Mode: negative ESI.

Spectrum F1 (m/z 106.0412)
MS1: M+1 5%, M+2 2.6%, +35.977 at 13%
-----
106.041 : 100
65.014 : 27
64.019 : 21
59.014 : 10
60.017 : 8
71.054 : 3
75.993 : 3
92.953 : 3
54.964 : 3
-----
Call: Ion formula C5H4N3-; adduct and structure open. May be an in-source fragment. RT = 10.6 min Energy setting: 35.

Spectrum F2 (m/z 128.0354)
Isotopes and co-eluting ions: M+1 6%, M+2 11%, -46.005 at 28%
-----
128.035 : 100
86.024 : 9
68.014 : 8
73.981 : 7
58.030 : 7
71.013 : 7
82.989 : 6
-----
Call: Ion formula C5H6NO3-; adduct and structure open. RT = 10.6 min Energy setting: 35.

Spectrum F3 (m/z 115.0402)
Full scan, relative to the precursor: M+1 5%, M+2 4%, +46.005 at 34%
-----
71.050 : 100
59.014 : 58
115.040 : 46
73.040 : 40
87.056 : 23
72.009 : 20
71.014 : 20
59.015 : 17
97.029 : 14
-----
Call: Ion formula C5H7O3-; adduct and structure open. RT = 10.6 min Energy setting: 35.

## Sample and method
Sample origin: Homo sapiens
MS platform: Thermo Orbitrap Fusion Lumos Tribrid
Material: pre-infusion CD19 CAR-T cells
Clinical group: leukemia
Method: HILIC negative mode
This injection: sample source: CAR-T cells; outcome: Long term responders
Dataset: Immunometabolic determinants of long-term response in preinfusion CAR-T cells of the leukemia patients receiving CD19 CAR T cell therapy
